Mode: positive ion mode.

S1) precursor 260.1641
111.044|1000 <C6H7O2+>
94.065|384 <C6H8N+>
186.091|136 <C12H12NO+>
146.060|114 <C9H8NO+>
204.102|90 <C12H14NO2+>
158.096|33
260.164|26 <precursor>
Assignment: Ion C16H22NO2+, likely [M+H]+ of C16H21NO2; structure open. Likely class: Benzene and substituted derivatives. (p = 0.88). RT = 638 s

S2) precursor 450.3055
109.101|1000 <C8H13+>
97.028|217 <C5H5O2+>
127.039|152 <C6H7O3+>
271.153|95
67.054|73 <C5H7+>
81.033|60 <C5H5O+>
83.085|54 <C6H11+>
369.242|47
127.112|44 <C8H15O+>
341.247|39
355.226|34
109.028|34
69.033|29
187.111|22
337.215|17
57.070|16
327.231|15
99.044|15
285.149|12
145.122|11
309.221|10
Assignment: Ion C22H44NO8+, likely [M+NH4]+ of C22H40O8; structure open. (p = 0.98). RT = 645 s

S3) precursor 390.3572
390.357|1000 <precursor>
88.076|153 <C4H10NO+>
204.159|128 <C10H22NO3+>
316.285|99 <C18H38NO3+>
86.060|74 <C4H8NO+>
130.086|42 <C6H12NO2+>
158.818|24
186.149|23 <C10H20NO2+>
70.065|20 <C4H8N+>
160.133|19 <C8H18NO2+>
372.349|17
114.091|14 <C6H12NO+>
112.075|14 <C6H10NO+>
208.020|13
298.275|13
202.098|12
71.085|11 <C5H11+>
222.193|11
122.122|11
57.070|9 <C4H9+>
Assignment: Ion formula C22H48NO4+; adduct and structure open. (p = 0.99). RT = 626 s

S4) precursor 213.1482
111.044|1000 <C6H7O2+>
181.122|453 <C11H17O2+>
163.111|297 <C11H15O+>
135.117|242 <C10H15+>
125.060|202 <C7H9O2+>
145.101|197 <C11H13+>
88.076|151
107.085|145 <C8H11+>
135.080|127 <C9H11O+>
172.104|103
95.085|93 <C7H11+>
93.070|72 <C7H9+>
57.070|72 <C4H9+>
153.128|71 <C10H17O+>
195.137|62 <C12H19O2+>
85.065|53 <C5H9O+>
127.075|47 <C7H11O2+>
83.049|47 <C5H7O+>
171.100|46 <C9H15O3+>
139.075|46 <C8H11O2+>
148.944|45
81.070|39
94.065|24
109.101|24
121.101|22
121.065|22
130.932|21
69.070|19
55.054|18
111.080|18
109.065|18
155.070|17
57.034|15
158.811|15
185.129|15
100.039|15
Assignment: Ion formula C12H21O3+; adduct and structure open. (p = 1.00). RT = 627 s

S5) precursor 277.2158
93.070|1000 <C7H9+>
135.117|685 <C10H15+>
107.085|586 <C8H11+>
121.101|564 <C9H13+>
79.054|530 <C6H7+>
81.070|303 <C6H9+>
95.085|264 <C7H11+>
67.054|252 <C5H7+>
109.101|222 <C8H13+>
149.132|217 <C11H17+>
69.070|187 <C5H9+>
133.101|154 <C10H13+>
91.054|133 <C7H7+>
105.070|129 <C8H9+>
57.070|113 <C4H9+>
83.085|113 <C6H11+>
89.060|111
119.085|103 <C9H11+>
277.215|98 <precursor>
97.101|89 <C7H13+>
147.117|89 <C11H15+>
55.054|85 <C4H7+>
161.132|68 <C12H17+>
163.148|59 <C12H19+>
131.085|55 <C10H11+>
171.138|49 <C10H19O2+>
165.055|45
123.117|45 <C9H15+>
185.133|41
147.044|41
71.085|40 <C5H11+>
171.116|36
235.168|35
145.101|24
117.070|24
109.065|21
Assignment: Ion formula C18H29O2+; adduct and structure open. (p = 1.00). RT = 633 s

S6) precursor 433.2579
327.231|1000 <C22H31O2+>
341.247|420 <C23H33O2+>
355.226|359 <C23H31O3+>
309.221|348 <C22H29O+>
281.226|297 <C21H29+>
387.252|187 <C24H35O4+>
337.215|178 <C23H29O2+>
193.122|164 <C12H17O2+>
369.242|124 <C24H33O3+>
121.101|105 <C9H13+>
147.117|99 <C11H15+>
173.132|96 <C13H17+>
219.138|85 <C14H19O2+>
135.117|81 <C10H15+>
291.210|77 <C22H27+>
159.117|71 <C12H15+>
415.246|71 <C25H35O5+>
161.132|67 <C12H17+>
221.153|67 <C14H21O2+>
233.153|59 <C15H21O2+>
107.085|56 <C8H11+>
179.106|56 <C11H15O2+>
207.137|56 <C13H19O2+>
109.101|53 <C8H13+>
133.101|50 <C10H13+>
175.148|48 <C13H19+>
373.236|47 <C23H33O4+>
167.107|45 <C10H15O2+>
169.101|43 <C13H13+>
205.122|42 <C13H17O2+>
113.023|40 <C5H5O3+>
119.085|39
149.132|38
351.231|36
123.116|35
299.200|32
Assignment: Ion C25H37O6+, likely [M+H]+ of C25H36O6; structure open. (p = 0.79). RT = 638 s

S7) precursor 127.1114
109.101|1000 <C8H13+>
67.054|580 <C5H7+>
81.033|545
109.028|507
86.060|446
71.049|395 <C4H7O+>
69.034|337 <C4H5O+>
97.028|294
81.070|286 <C6H9+>
59.061|180
53.039|160 <C4H5+>
99.044|149
67.018|142
85.076|129
57.070|127 <C4H9+>
109.076|111
83.085|107 <C6H11+>
55.018|76 <C3H3O+>
55.054|73 <C4H7+>
Assignment: Ion formula C8H15O+; adduct and structure open. (p = 1.00). RT = 624 s

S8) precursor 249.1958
130.159|1000 <C8H20N+>
57.070|266 <C4H9+>
249.196|238 <precursor>
156.138|115 <C9H18NO+>
74.096|72 <C4H12N+>
100.075|43 <C5H10NO+>
120.044|20
Assignment: Ion C15H25N2O+, likely [M+H]+ of C15H24N2O; structure open. Likely class: Benzene and substituted derivatives. (p = 1.00). RT = 635 s.
Chance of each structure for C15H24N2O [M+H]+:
1,1-dibutyl-3-phenylurea, CCCCN(CCCC)C(=O)Nc1ccccc1 0.50
CC(C)CN(CC(C)C)C(=O)Nc1ccccc1 0.20
other 0.30

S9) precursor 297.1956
297.196|1000 <precursor>
268.156|634 <C17H20N2O+•>
253.133|529 <C16H17N2O+>
148.075|319 <C9H10NO+>
176.107|253 <C11H14NO+>
269.165|68 <C17H21N2O+>
120.044|41 <C7H6NO+>
113.096|36 <C7H13O+>
85.101|34 <C6H13+>
81.070|30 <C6H9+>
95.085|30 <C7H11+>
133.101|21
57.070|20
267.148|19
224.106|18
109.101|17
121.100|12
135.116|12
256.263|11
69.070|11
149.132|10
127.111|10
107.085|9
100.075|9
83.085|9
Assignment: Ion C19H25N2O+, likely [M+H]+ of C19H24N2O; structure open. Likely class: Benzene and substituted derivatives. (p = 0.98). RT = 628 s.
Chance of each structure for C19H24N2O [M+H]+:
[4-(diethylamino)phenyl]-[4-(ethylamino)phenyl]methanone, CCNc1ccc(C(=O)c2ccc(N(CC)CC)cc2)cc1 0.30
other 0.70

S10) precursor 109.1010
67.054|1000 <C5H7+>
109.101|599 <precursor>
81.033|221
81.070|218 <C6H9+>
86.006|104
53.039|90 <C4H5+>
55.054|66 <C4H7+>
107.085|40
79.054|35
69.070|34
65.039|25
Assignment: Ion formula C8H13+; adduct and structure open. (p = 1.00). RT = 622 s

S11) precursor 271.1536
109.101|1000 <C8H13+>
256.169|432
127.039|279 <C6H7O3+>
67.054|271 <C5H7+>
57.070|144 <C4H9+>
83.086|96 <C6H11+>
99.044|94 <C5H7O2+>
81.033|78 <C5H5O+>
145.049|76 <C6H9O4+>
81.070|76 <C6H9+>
97.028|69 <C5H5O2+>
69.033|66 <C4H5O+>
109.028|49 <C6H5O2+>
158.819|48
95.086|30
124.087|26
71.049|24
139.075|23
159.116|22
69.070|22
111.080|21
256.194|19
243.211|17
127.111|17
97.065|16
151.112|16
149.080|13
166.025|12
109.065|11
85.028|11
Assignment: Ion formula C14H23O5+; adduct and structure open. (p = 0.99). RT = 624 s

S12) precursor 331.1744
109.101|1000 <C8H13+>
67.054|241 <C5H7+>
109.028|196 <C6H5O2+>
127.039|175 <C6H7O3+>
81.033|112 <C5H5O+>
97.028|76 <C5H5O2+>
57.070|62 <C4H9+>
69.033|62 <C4H5O+>
83.085|40
99.044|35
85.028|32
81.070|31
187.061|20
59.049|18
71.049|15
145.049|13
127.112|10
271.154|10
Assignment: Ion formula C16H27O7+; adduct and structure open. (p = 0.99). RT = 621 s

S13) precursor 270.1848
270.185|1000 <precursor>
214.122|344 <C14H16NO+>
135.117|310 <C10H15+>
159.116|162 <C12H15+>
177.127|152 <C12H17O+>
135.080|101 <C9H11O+>
149.132|86 <C11H17+>
69.033|74 <C4H5O+>
107.085|62 <C8H11+>
134.096|35 <C9H12N+>
121.101|29 <C9H13+>
100.988|26
158.819|24
196.111|18 <C14H14N+>
94.065|17 <C6H8N+>
110.922|17
186.129|16
89.087|15
65.991|15
53.007|13
Assignment: Ion C18H24NO+, likely [M+H]+ of C18H23NO; structure open. (p = 0.90). RT = 642 s

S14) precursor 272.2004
272.200|1000 <precursor>
214.159|429 <C15H20N+>
174.127|285 <C12H16N+>
199.135|127 <C14H17N+•>
215.167|60 <C15H21N+•>
197.132|11
110.104|11
200.143|10
158.096|6
172.112|5
Assignment: Best ion formula, uncertain: C18H26NO+. (p = 0.84). RT = 624 s

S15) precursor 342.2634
125.096|1000 <C8H13O+>
107.085|742 <C8H11+>
203.127|497 <C10H19O4+>
97.101|485 <C7H13+>
135.080|249 <C9H11O+>
153.091|223 <C9H13O2+>
275.200|205 <C18H27O2+>
83.085|122 <C6H11+>
157.122|109 <C9H17O2+>
147.116|94 <C11H15+>
79.054|90 <C6H7+>
93.070|89 <C7H9+>
69.070|87 <C5H9+>
133.101|81 <C10H13+>
145.101|78 <C11H13+>
81.070|75 <C6H9+>
67.054|65 <C5H7+>
105.070|61 <C8H9+>
119.085|54 <C9H11+>
257.189|51 <C18H25O+>
171.101|47 <C9H15O3+>
95.085|47 <C7H11+>
149.096|47 <C10H13O+>
159.117|44 <C12H15+>
55.054|43 <C4H7+>
109.101|41 <C8H13+>
91.054|39
289.216|37
69.033|35
121.101|35
135.117|34
131.085|30
185.117|29
239.179|28
97.065|28
111.080|28
Assignment: Ion formula C19H36NO4+; adduct and structure open. (p = 0.98). RT = 632 s

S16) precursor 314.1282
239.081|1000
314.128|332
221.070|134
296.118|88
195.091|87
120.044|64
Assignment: Not annotated. RT = 641 s

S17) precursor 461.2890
327.231|1000 <C22H31O2+>
355.226|591 <C23H31O3+>
309.221|282 <C22H29O+>
281.226|202 <C21H29+>
373.237|184 <C23H33O4+>
337.216|120
121.101|109 <C9H13+>
193.122|85 <C12H17O2+>
219.138|82 <C14H19O2+>
95.085|68 <C7H11+>
173.132|68 <C13H17+>
147.117|66 <C11H15+>
273.148|57 <C17H21O3+>
135.117|57 <C10H15+>
175.148|51 <C13H19+>
159.117|44 <C12H15+>
161.132|42 <C12H17+>
109.101|42 <C8H13+>
207.138|41 <C13H19O2+>
205.122|40 <C13H17O2+>
167.106|39
107.085|35
291.210|35
221.153|34
119.085|33
245.153|33
401.231|29
285.148|27
133.101|26
149.132|25
123.117|23
271.169|22
179.106|21
311.236|21
145.101|18
285.184|18
Assignment: Ion formula C27H41O6+; adduct and structure open. (p = 0.99). RT = 643 s

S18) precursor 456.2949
126.055|1000 <C6H8NO2+>
186.076|802 <C8H12NO4+>
109.101|731 <C8H13+>
168.065|178 <C8H10NO3+>
85.028|137 <C4H5O2+>
253.143|120 <C14H21O4+>
67.054|88 <C5H7+>
96.044|81 <C5H6NO+>
84.044|76 <C4H6NO+>
150.055|74 <C8H8NO2+>
127.039|66 <C6H7O3+>
156.065|64 <C7H10NO3+>
109.028|41 <C6H5O2+>
110.060|40 <C6H8NO+>
127.112|37
83.085|30
81.033|28
144.066|28
108.044|27
60.045|27
97.028|26
57.070|22
122.060|22
145.049|21
312.180|20
330.191|19
252.159|16
Assignment: Best ion formula, uncertain: C24H42NO7+. (p = 0.73). RT = 641 s

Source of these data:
Sample origin: Nicotiana benthamiana
Acquired on: Q Exactive
Study design: Kava biosynthesis genes were transiently expressed in Nicotiana benthamiana leaves to test kavalactone pathway steps. Leaves received empty vector, single genes or gene combinations, and some were also fed deuterated cinnamic acid.
Genotype: transient expression of PmSPS1, KOMT1 and CYP719A26
Treatment: fed cinnamic acid-d6
Title: Transient expression of SPS, KOMT1, and CYP719A26 from kava
Tags: PmCYP719A26, kava
Repository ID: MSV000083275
